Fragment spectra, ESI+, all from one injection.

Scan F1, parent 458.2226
MAJOR	70.0652 [C4H8N+], 183.1491 [C10H19N2O+]
MODERATE	86.0964 [C5H12N+], 87.0554 [C3H7N2O+], 116.0706 [C5H10NO2+], 195.0763 [C9H11N2O3+], 201.1231 [C9H17N2O3+], 211.1438 [C11H19N2O2+], 213.0868 [C9H13N2O4+], 224.1027 [C10H14N3O3+], 229.1184 [C10H17N2O4+], 252.0979 [C11H14N3O4+], 270.1081 [C11H16N3O5+], 286.1753 [C13H24N3O4+]
-> Ion C19H32N5O8+, likely [M+H]+ of C19H31N5O8; structure open. Class: Polypeptides. tR 160 s.

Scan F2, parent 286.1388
MAJOR	141.1021 [C7H13N2O+], 211.1075 [C10H15N2O3+ loss of C2H5NO2]
MODERATE	70.0652 [C4H8N+], 169.0969 [C8H13N2O2+], 198.1235 [C9H16N3O2+ loss of C3H4O3]
MINOR	86.0965 [C5H12N+], 154.0612 [C6H8N3O2+], 240.1354
-> Ion C12H20N3O5+, likely [M+H]+ of C12H19N3O5; structure open. Class: Carboxylic acids and derivatives. tR 162 s.
Chance of each structure for C12H19N3O5 [M+H]+: 20% CC(C)CC1NC(=O)C(CC(=O)NCC(=O)O)NC1=O (in silico); 80% none of these

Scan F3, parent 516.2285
MAJOR	173.0919 [C7H13N2O3+]
MODERATE	70.0651 [C4H8N+], 86.0963 [C5H12N+], 231.0608 [C8H11N2O6+]
-> Ion formula C21H34N5O10+; adduct and structure open. tR 163 s.

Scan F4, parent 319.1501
MAJOR	277.1292 [C13H17N4O3+ loss of CH2N2], 302.1243 [C14H16N5O3+ loss of NH3]
MODERATE	259.1186 [C13H15N4O2+ loss of CH4N2O], 319.1510 [C14H19N6O3+ precursor]
MINOR	233.1395 [C12H17N4O+ loss of C2H2N2O2]
-> Ion formula probably C14H19N6O3+. tR 165 s.

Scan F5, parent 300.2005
MAJOR	89.0597 [C4H9O2+ from *CCOCCO], 133.0859 [C6H13O3+ from *CCOCCOCCO]
MODERATE	177.1121, 183.1129, 283.1744 [C12H27O7+ loss of NH3]
MINOR	70.0652, 86.0963, 141.0658, 146.0603, 155.1179, 169.0610, 179.0700
-> Hexaethylene glycol, OCCOCCOCCOCCOCCOCCO; C12H26O7, [M+NH4]+. No standard was run. Class: Organooxygen compounds. tR 166 s.
Chance of each structure for C12H26O7 [M+NH4]+: 94% Hexaethylene glycol, OCCOCCOCCOCCOCCOCCO; 6% none of these

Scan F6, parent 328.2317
MAJOR	89.0597 [C4H9O2+], 133.0859 [C6H13O3+]
MODERATE	177.1119 [C8H17O4+], 282.1810, 283.1749 [C12H27O7+ loss of C2H7N]
MINOR	70.0653, 84.0808, 86.0965, 195.1224 [C8H19O5+], 239.1485 [C10H23O6+ loss of C4H11NO]
-> Ion C14H34NO7+, likely [M+NH4]+ of C14H30O7; structure open. Class: Organooxygen compounds. tR 166 s.
Chance of each structure for C14H30O7 [M+NH4]+: 48% CCOCCOCCOCCOCCOCCOCCO; 3% CCC(O)COCCOCCOCCOCCOCCO; 49% none of these

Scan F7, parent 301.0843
MAJOR	120.0807 [C8H10N+], 126.0219 [C2H8NO3S+], 148.0756 [C9H10NO+], 176.0705 [C10H10NO2+], 183.0433 [C4H11N2O4S+]
MODERATE	91.0542 [C7H7+]
MINOR	155.1176 [C8H15N2O+], 183.1127 [C9H15N2O2+]
-> Ion C12H17N2O5S+, likely [M+H]+ of C12H16N2O5S; structure open. Class: Carboxylic acids and derivatives. tR 168 s.
Chance of each structure for C12H16N2O5S [M+H]+: 21% O=C(CNC(=O)Cc1ccccc1)NCCS(=O)(=O)O (in silico); 79% none of these

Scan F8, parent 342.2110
MAJOR	89.0596 [C4H9O2+], 103.0390 [C4H7O3+], 136.0757
MODERATE	70.0652, 72.0809, 84.0808, 86.0965, 87.0441 [C4H7O2+], 87.0554, 131.0703 [C6H11O3+], 133.0857 [C6H13O3+], 147.0655 [C6H11O4+], 175.0965 [C8H15O4+], 177.1123 [C8H17O4+]
-> Ion formula C14H32NO8+; adduct and structure open. tR 168 s.

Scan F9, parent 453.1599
MAJOR	120.0808 [C8H10N+], 166.0862 [C9H12NO2+], 235.1075 [C12H15N2O3+], 281.1130 [C13H17N2O5+]
MODERATE	70.0288 [C3H4NO+], 70.0652 [C4H8N+], 86.0965 [C5H12N+], 127.0501 [C5H7N2O2+], 145.0608 [C5H9N2O3+], 173.0556 [C6H9N2O4+], 198.0874 [C8H12N3O3+]
MINOR	116.0705 [C5H10NO2+], 189.1021 [C11H13N2O+], 288.0806
-> Ion C19H25N4O9+, likely [M+H]+ of C19H24N4O9; structure open. Class: Polypeptides. tR 169 s.
Chance of each structure for C19H24N4O9 [M+H]+: 13% NC(CC(=O)O)C(=O)NCC(=O)NC(CC(=O)O)C(=O)NC(Cc1ccccc1)C(=O)O (in silico); 3% NC(CC(=O)O)C(=O)NCC(=O)NC(CC(=O)NC(Cc1ccccc1)C(=O)O)C(=O)O (in silico); 84% none of these

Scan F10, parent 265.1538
MAJOR	120.0807 [C8H10N+], 177.0545 [C10H9O3+ loss of C4H12N2]
MODERATE	72.0808 [C4H10N+], 137.0598 [C8H9O2+]
MINOR	86.0964 [C5H12N+], 116.0704 [C5H10NO2+], 144.0655 [C6H10NO3+], 248.1281 [C14H18NO3+ loss of NH3], 265.1543 [C14H21N2O3+ precursor]
-> Ion formula C14H21N2O3+; adduct and structure open. tR 170 s.

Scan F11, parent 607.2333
MAJOR	120.0807 [C8H10N+]
MODERATE	70.0652 [C4H8N+], 116.0706 [C5H10NO2+], 185.0555 [C7H9N2O4+], 195.0760 [C9H11N2O3+], 213.0871 [C9H13N2O4+], 231.0610 [C8H11N2O6+], 262.1184 [C13H16N3O3+]
MINOR	70.0288 [C3H4NO+], 158.0449 [C6H8NO4+], 196.0601 [C9H10NO4+], 217.0979 [C12H13N2O2+], 230.1136 [C9H16N3O4+], 300.0820 [C11H14N3O7+]
-> Ion C26H35N6O11+, likely [M+H]+ of C26H34N6O11; structure open. tR 171 s.

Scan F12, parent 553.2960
MAJOR	171.0762 [C7H11N2O3+], 183.1491 [C10H19N2O+], 353.2178
MODERATE	70.0652 [C4H8N+], 86.0599 [C4H8NO+], 155.0813 [C7H11N2O2+], 173.0920 [C7H13N2O3+], 211.1438 [C11H19N2O2+], 268.1288 [C12H18N3O4+], 268.1647 [C13H22N3O3+], 381.2125 [C18H29N4O5+], 383.2276 [C18H31N4O5+], 410.2395 [C19H32N5O5+], 438.2343 [C20H32N5O6+]
-> Ion C25H41N6O8+, likely [M+H]+ of C25H40N6O8; structure open. tR 172 s.

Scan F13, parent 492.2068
MAJOR	235.1074 [C12H15N2O3+]
MODERATE	70.0651 [C4H8N+], 87.0553 [C3H7N2O+], 116.0706 [C5H10NO2+], 120.0807 [C8H10N+], 189.1018 [C11H13N2O+], 195.0762 [C9H11N2O3+], 196.0603 [C9H10NO4+], 213.0867 [C9H13N2O4+], 217.0968 [C12H13N2O2+], 263.1022 [C13H15N2O4+]
MINOR	70.0287 [C3H4NO+], 212.1030 [C9H14N3O3+], 230.1133 [C9H16N3O4+]
-> Ion C22H30N5O8+, likely [M+H]+ of C22H29N5O8; structure open. tR 173 s.
Chance of each structure for C22H29N5O8 [M+H]+: 23% NC(=O)CC(NC(=O)C(Cc1ccccc1)NC(=O)C(N)CC(=O)O)C(=O)N1CCCC1C(=O)O (in silico); 77% none of these

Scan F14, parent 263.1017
MAJOR	70.0288 [C3H4NO+], 116.0705 [C5H10NO2+], 120.0807 [C8H10N+], 189.1021 [C11H13N2O+ loss of C2H2O3]
MODERATE	56.0498 [C3H6N+], 104.0527, 172.0755 [C11H10NO+ loss of C2H5NO3], 217.0969 [C12H13N2O2+ loss of CH2O2]
MINOR	70.0651 [C4H8N+], 124.1122, 146.0963 [C10H12N+], 147.0917 [C9H11N2+], 245.0919 [C13H13N2O3+ loss of H2O]
-> Ion formula C13H15N2O4+; adduct and structure open. Class: Carboxylic acids and derivatives. tR 174 s.

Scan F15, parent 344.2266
MAJOR	89.0596 [C4H9O2+], 133.0858 [C6H13O3+]
MODERATE	86.0964, 116.0706, 177.1120 [C8H17O4+], 201.1232
MINOR	70.0652, 132.0653, 327.2003 [C14H31O8+ loss of NH3]
-> Ion formula C14H34NO8+; adduct and structure open. tR 175 s.

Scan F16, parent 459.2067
MAJOR	86.0963 [C5H12N+]
MODERATE	116.0705 [C5H10NO2+], 231.0609 [C8H11N2O6+]
MINOR	70.0651 [C4H8N+], 158.0447 [C6H8NO4+], 185.0556 [C7H9N2O4+], 203.0660 [C7H11N2O5+], 229.1544 [C11H21N2O3+], 298.1388 [C13H20N3O5+]
-> Ion C19H31N4O9+, likely [M+H]+ of C19H30N4O9; structure open. Class: Polypeptides. tR 175 s.
Chance of each structure for C19H30N4O9 [M+H]+: 5% CC(C)CC(NC(=O)C(CC(=O)O)NC(=O)C(N)CC(=O)O)C(=O)N1CCCC1C(=O)O (in silico); 5% CCC(C)C(NC(=O)C(CC(=O)O)NC(=O)C(N)CC(=O)O)C(=O)N1CCCC1C(=O)O (in silico); 90% none of these

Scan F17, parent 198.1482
MAJOR	198.1486 [C11H20NO2+ precursor]
MODERATE	128.0705 [C6H10NO2+ loss of C5H10], 142.0862 [C7H12NO2+ loss of C4H8]
MINOR	71.0855 [C5H11+], 82.0651 [C5H8N+], 106.9919, 113.9636, 114.0913 [C6H12NO+ loss of C5H8O], 115.9641, 125.0025, 158.0028, 176.0128
-> Ion formula C11H20NO2+; adduct and structure open. tR 176 s.

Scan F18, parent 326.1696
MAJOR	280.1653 [C14H22N3O3+ loss of CH2O2], 326.1702 [C15H24N3O5+ precursor]
MODERATE	86.0963 [C5H12N+]
MINOR	70.0653 [C4H8N+], 84.0808 [C5H10N+], 116.0709 [C5H10NO2+], 155.1177 [C8H15N2O+], 183.1127 [C9H15N2O2+], 265.1546 [C14H21N2O3+ loss of CH3NO2]
-> Ion C15H24N3O5+, likely [M+H]+ of C15H23N3O5; structure open. tR 178 s.

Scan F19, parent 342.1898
MAJOR	85.0283 [C4H5O2+]
MODERATE	60.0810 [C3H10N+], 159.0651 [C7H11O4+], 237.1118 [C13H17O4+], 283.1170 [C14H19O6+ loss of C3H9N], 342.1905 [C17H28NO6+ precursor]
MINOR	144.1017 [C7H14NO2+], 153.0909 [C9H13O2+]
-> Lipid: CAR 10:3;O2 (C17H27NO6, [M+H]+). Only the carbons, unsaturation and extra oxygens of the chain are known. tR 182 s.

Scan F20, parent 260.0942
MAJOR	156.1019 [C8H14NO2+], 200.0738 [C9H14NO2S+ loss of C2H4O2], 216.1051 [C10H18NO2S+ loss of CO2]
MODERATE	88.0393 [C3H6NO2+], 95.0855 [C7H11+], 96.0807 [C6H10N+], 112.1120 [C7H14N+], 125.0418 [C7H9S+], 127.0576 [C7H11S+], 138.0913 [C8H12NO+], 153.0732 [C9H13S+], 154.0686 [C8H12NS+], 242.0842 [C11H16NO3S+ loss of H2O], 260.0944 [C11H18NO4S+ precursor]
-> Ion formula C11H18NO4S+; adduct and structure open. tR 182 s.

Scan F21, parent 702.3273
MAJOR	86.0963 [C5H12N+]
MODERATE	127.0500 [C5H7N2O2+], 132.0654 [C5H10NO3+], 240.1338 [C11H18N3O3+], 241.1178 [C11H17N2O4+], 258.1443 [C11H20N3O4+], 286.1392 [C12H20N3O5+]
MINOR	143.1177 [C7H15N2O+], 145.0606 [C5H9N2O3+], 173.0555 [C6H9N2O4+], 245.1495 [C11H21N2O4+], 308.1963 [C16H26N3O3+], 354.2017 [C17H28N3O5+], 458.1869
-> Ion C29H48N7O13+, likely [M+H]+ of C29H47N7O13; structure open. tR 184 s.

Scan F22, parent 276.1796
MAJOR	134.0810 [C5H12NO3+]
MODERATE	70.0651 [C4H8N+], 212.1641 [C12H22NO2+ loss of CH2O2 + H2O], 258.1697 [C13H24NO4+ loss of H2O]
MINOR	71.0491 [C4H7O+], 88.0756 [C4H10NO+], 97.1011 [C7H13+], 116.0705 [C5H10NO2+], 125.0960 [C8H13O+], 276.1802 [C13H26NO5+ precursor]
-> Ion C13H26NO5+, likely [M+H]+ of C13H25NO5; structure open. tR 184 s.

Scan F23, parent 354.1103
MAJOR	201.1020 [C12H13N2O+]
MODERATE	159.0916 [C10H11N2+], 187.0864 [C11H11N2O+], 229.0968 [C13H13N2O2+]
MINOR	70.0652 [C4H8N+], 86.0964 [C5H12N+], 130.0650 [C9H8N+], 211.0861 [C13H11N2O+]
-> Ion C15H20N3O5S+, likely [M+H]+ of C15H19N3O5S; structure open. Class: Carboxylic acids and derivatives. tR 185 s.
Chance of each structure for C15H19N3O5S [M+H]+: 21% CC(=O)NC(Cc1c[nH]c2ccccc12)C(=O)NCCS(=O)(=O)O (in silico); 79% none of these

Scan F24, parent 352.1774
MAJOR	213.1484 [C12H21O3+]
MODERATE	81.0699 [C6H9+], 86.0964 [C5H12N+], 97.0648 [C6H9O+], 120.0113 [C3H6NO2S+], 122.0270 [C3H8NO2S+], 135.1169 [C10H15+], 149.1322 [C11H17+], 159.1173 [C12H15+], 177.1274 [C12H17O+], 195.1379 [C12H19O2+], 288.1615, 316.1577 [C15H26NO4S+ loss of 2 H2O], 334.1677 [C15H28NO5S+ loss of H2O]
-> Ion C15H30NO6S+, likely [M+H]+ of C15H29NO6S; structure open. Class: Carboxylic acids and derivatives. tR 187 s.

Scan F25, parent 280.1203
MAJOR	120.0114 [C3H6NO2S+]
MODERATE	84.0807 [C5H10N+], 95.0855 [C7H11+], 120.0807 [C8H10N+], 216.1054 [C10H18NO2S+ loss of CH2O2 + H2O], 244.1001 [C11H18NO3S+ loss of 2 H2O]
MINOR	74.0058 [C2H4NS+], 88.0393 [C3H6NO2+], 123.0804 [C8H11O+], 132.0114 [C4H6NO2S+], 141.0909 [C8H13O2+], 217.0887 [C10H17O3S+ loss of CH5NO2], 262.1105 [C11H20NO4S+ loss of H2O], 263.0937 [C11H19O5S+ loss of NH3]
-> Ion C11H22NO5S+, likely [M+H]+ of C11H21NO5S; structure open. Class: Carboxylic acids and derivatives. tR 191 s.
Chance of each structure for C11H21NO5S [M+H]+: 15% CCCCCC(O)C(SCC(N)C(=O)O)C(=O)O (in silico); 85% none of these

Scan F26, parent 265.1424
MAJOR	135.0804 [C9H11O+], 161.0960 [C11H13O+], 175.0753 [C11H11O2+ loss of C4H10O2], 175.1115 [C12H15O+ loss of C3H6O3], 187.1116 [C13H15O+ loss of C2H6O3], 203.1066 [C13H15O2+ loss of C2H6O2]
MODERATE	119.0853 [C9H11+], 121.0646 [C8H9O+], 147.0806 [C10H11O+], 159.0804 [C11H11O+], 159.1168 [C12H15+], 165.0908 [C10H13O2+], 201.1273 [C14H17O+ loss of CH2O2 + H2O], 247.1327 [C15H19O3+ loss of H2O]
-> Ion formula C15H21O4+; adduct and structure open. tR 192 s.

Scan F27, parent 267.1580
MAJOR	119.0855 [C9H11+], 147.1168 [C11H15+], 161.1321 [C12H17+], 189.1275 [C13H17O+ loss of C2H6O3], 205.1223 [C13H17O2+ loss of C2H6O2], 219.1373 [C14H19O2+ loss of CH4O2], 267.1573 [C15H23O4+ precursor]
MODERATE	95.0490 [C6H7O+], 107.0855 [C8H11+], 135.0804 [C9H11O+], 145.1011 [C11H13+], 159.1169 [C12H15+], 203.1422 [C14H19O+ loss of CH2O2 + H2O], 231.1367
-> Level 3: C15H22O4 | [M+H]+ | Verrucarol or isomer | C12(C)C(O)CC(OC3C=C(C)CCC31CO)C21CO1. Belongs to Lipids and lipid-like molecules > Prenol lipids. tR 195 s.

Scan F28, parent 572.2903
MAJOR	86.0964 [C5H12N+], 344.1447 [C14H22N3O7+]
MODERATE	116.0706 [C5H10NO2+], 201.1232 [C9H17N2O3+], 229.1181 [C10H17N2O4+]
MINOR	70.0651 [C4H8N+], 183.1130 [C9H15N2O2+], 231.0611 [C8H11N2O6+], 297.1807 [C15H25N2O4+], 429.2342 [C19H33N4O7+]
-> Ion C25H42N5O10+, likely [M+H]+ of C25H41N5O10; structure open. Class: Polypeptides. tR 195 s.

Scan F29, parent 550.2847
MAJOR	86.0963 [C5H12N+], 116.0705 [C5H10NO2+], 120.0806 [C8H10N+], 270.1442 [C12H20N3O4+]
MODERATE	60.0448 [C2H6NO+], 70.0652 [C4H8N+], 173.1283 [C8H17N2O2+], 183.1134 [C9H15N2O2+], 201.1231 [C9H17N2O3+], 207.1130 [C11H15N2O2+], 235.1073 [C12H15N2O3+], 252.1341 [C12H18N3O3+], 263.1402, 304.1286 [C15H18N3O4+]
-> Ion C26H40N5O8+, likely [M+H]+ of C26H39N5O8; structure open. Class: Polypeptides. tR 196 s.
Chance of each structure for C26H39N5O8 [M+H]+: 24% CC(C)CC(N)C(=O)NC(CO)C(=O)NC(CO)C(=O)NC(Cc1ccccc1)C(=O)N1CCCC1C(=O)O (in silico); 76% none of these

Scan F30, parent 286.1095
MAJOR	88.0392 [C3H6NO2+], 111.0439 [C6H7O2+], 155.0159 [C7H7O2S+], 165.0909 [C10H13O2+], 181.0679 [C10H13OS+], 201.0815, 286.1098 [C13H20NO4S+ precursor]
MODERATE	97.0647 [C6H9O+], 111.0263 [C6H7S+], 119.0854 [C9H11+], 151.0575 [C9H11S+], 164.1069 [C10H14NO+], 179.0522 [C10H11OS+], 182.1174 [C10H16NO2+]
-> Ion formula C13H20NO4S+; adduct and structure open. Class: Carboxylic acids and derivatives. tR 196 s.

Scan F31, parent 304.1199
MAJOR	88.0392 [C3H6NO2+], 97.0647 [C6H9O+], 111.0439 [C6H7O2+], 155.0160 [C7H7O2S+], 165.0909 [C10H13O2+], 181.0679 [C10H13OS+], 201.0815
MODERATE	111.0263 [C6H7S+], 119.0855 [C9H11+], 123.0439 [C7H7O2+], 151.0575 [C9H11S+], 164.1069 [C10H14NO+], 179.0523 [C10H11OS+], 286.1103 [C13H20NO4S+ loss of H2O]
-> Ion formula C13H22NO5S+; adduct and structure open. tR 196 s.

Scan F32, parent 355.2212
MAJOR	82.0651 [C5H8N+], 84.0808 [C5H10N+], 309.2168 [C17H29N2O3+ loss of CH2O2]
MODERATE	130.0862 [C6H12NO2+], 208.1330 [C12H18NO2+], 228.1595 [C12H22NO3+], 291.2062 [C17H27N2O2+ loss of CH2O2 + H2O], 355.2222 [C18H31N2O5+ precursor]
MINOR	86.0964 [C5H12N+], 98.0601 [C5H8NO+], 105.0336 [C7H5O+], 210.1487 [C12H20NO2+], 274.1803 [C17H24NO2+ loss of CH7NO3], 308.9003
-> Ion formula probably C18H31N2O5+. This ion alone may not settle the call. tR 196 s.

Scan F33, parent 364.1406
MAJOR	122.0270 [C3H8NO2S+], 225.1119 [C12H17O4+]
MODERATE	76.0215 [C2H6NS+], 156.0112 [C6H6NO2S+], 161.0962 [C11H13O+], 189.0901 [C12H13O2+], 202.0166 [C7H8NO4S+], 207.1015 [C12H15O3+], 229.0891 [C11H17O3S+], 264.1052 [C14H18NO2S+], 282.1155 [C14H20NO3S+ loss of CH6O4], 310.1107 [C15H20NO4S+ loss of 3 H2O], 328.1215 [C15H22NO5S+ loss of 2 H2O]
MINOR	179.1068 [C11H15O2+]
-> Ion C15H26NO7S+, likely [M+H]+ of C15H25NO7S; structure open. Class: Carboxylic acids and derivatives. tR 199 s.

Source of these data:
Organism: Ursus arctos
Mass spectrometer: Q Exactive
Material: feces
Method: LC-MS/MS, Q Exactive, DDA
Extract: 50% methanol
Study: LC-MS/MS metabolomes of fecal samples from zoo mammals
